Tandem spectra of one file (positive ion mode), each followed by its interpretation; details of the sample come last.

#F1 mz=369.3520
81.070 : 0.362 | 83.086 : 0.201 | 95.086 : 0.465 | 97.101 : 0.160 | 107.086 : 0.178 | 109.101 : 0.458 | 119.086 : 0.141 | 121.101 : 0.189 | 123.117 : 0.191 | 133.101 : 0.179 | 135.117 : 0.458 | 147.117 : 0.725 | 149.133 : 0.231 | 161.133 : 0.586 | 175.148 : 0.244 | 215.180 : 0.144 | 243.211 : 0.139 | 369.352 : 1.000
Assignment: The ion is C27H45+. Estimated probability 1.00. Observed at 9.7 min.

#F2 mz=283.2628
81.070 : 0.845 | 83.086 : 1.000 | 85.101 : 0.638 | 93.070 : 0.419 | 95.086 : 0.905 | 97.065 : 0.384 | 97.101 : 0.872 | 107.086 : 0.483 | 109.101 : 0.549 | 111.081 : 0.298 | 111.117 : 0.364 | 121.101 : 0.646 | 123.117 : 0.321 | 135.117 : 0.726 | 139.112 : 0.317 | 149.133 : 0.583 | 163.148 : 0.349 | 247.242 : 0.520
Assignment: Level 3: C18H34O2 | [M+H]+ | FA 18:1 or isomer. Observed at 9.7 min.

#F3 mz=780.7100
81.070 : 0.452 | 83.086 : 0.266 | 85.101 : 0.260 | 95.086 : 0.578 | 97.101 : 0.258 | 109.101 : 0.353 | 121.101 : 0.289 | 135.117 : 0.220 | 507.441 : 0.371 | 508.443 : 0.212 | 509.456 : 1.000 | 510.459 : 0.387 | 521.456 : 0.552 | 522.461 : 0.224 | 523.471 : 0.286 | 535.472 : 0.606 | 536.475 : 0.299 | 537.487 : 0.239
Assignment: triacylglycerol; TG 45:1; C48H90O6; [M+NH4]+. Observed at 9.8 min.

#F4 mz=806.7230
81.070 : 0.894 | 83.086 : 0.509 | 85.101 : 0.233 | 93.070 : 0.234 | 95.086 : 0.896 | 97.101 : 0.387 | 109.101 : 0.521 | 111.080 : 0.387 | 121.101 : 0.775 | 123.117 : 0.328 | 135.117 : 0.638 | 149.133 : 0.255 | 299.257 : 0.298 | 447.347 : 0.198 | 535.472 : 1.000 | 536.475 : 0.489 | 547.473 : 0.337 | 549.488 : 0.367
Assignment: triacylglycerol; TG 47:2; C50H92O6; [M+NH4]+. Sum composition; the individual chains are not resolved. Observed at 9.8 min.

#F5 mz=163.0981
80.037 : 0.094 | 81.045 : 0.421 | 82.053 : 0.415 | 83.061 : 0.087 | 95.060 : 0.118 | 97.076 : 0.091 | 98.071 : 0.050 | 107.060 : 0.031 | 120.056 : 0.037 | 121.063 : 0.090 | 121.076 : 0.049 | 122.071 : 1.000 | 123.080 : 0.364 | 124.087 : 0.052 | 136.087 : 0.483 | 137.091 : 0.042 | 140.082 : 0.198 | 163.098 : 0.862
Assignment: The ion is C8H11N4+. Estimated probability 1.00. Observed at 9.8 min.

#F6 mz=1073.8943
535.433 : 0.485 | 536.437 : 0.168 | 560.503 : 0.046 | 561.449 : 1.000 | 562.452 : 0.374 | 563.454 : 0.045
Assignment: No confident match or formula. Observed at 9.8 min.

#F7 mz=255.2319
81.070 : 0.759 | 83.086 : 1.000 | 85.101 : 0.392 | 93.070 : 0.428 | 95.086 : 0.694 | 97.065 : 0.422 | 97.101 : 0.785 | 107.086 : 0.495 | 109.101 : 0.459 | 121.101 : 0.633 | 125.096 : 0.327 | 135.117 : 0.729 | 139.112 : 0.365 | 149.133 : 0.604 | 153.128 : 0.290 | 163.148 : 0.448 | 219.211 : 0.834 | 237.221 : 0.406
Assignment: The ion is C16H31O2+. Likely class: Fatty Acyls. Possibly formed in the source. Estimated probability 1.00. Observed at 9.8 min.

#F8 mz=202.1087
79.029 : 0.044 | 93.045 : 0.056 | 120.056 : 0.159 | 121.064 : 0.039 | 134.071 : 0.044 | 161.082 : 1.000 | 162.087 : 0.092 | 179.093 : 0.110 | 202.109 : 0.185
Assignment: The ion is C10H12N5+. Estimated probability 0.99. Observed at 9.8 min.

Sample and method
The study covers: Homo sapiens, Propionibacterium acnes
MS platform: Q Exactive
Preparation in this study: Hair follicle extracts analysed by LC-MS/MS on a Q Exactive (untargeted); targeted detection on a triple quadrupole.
Material: hair follicle extract
Project: hair follicles propimycin detection
Repository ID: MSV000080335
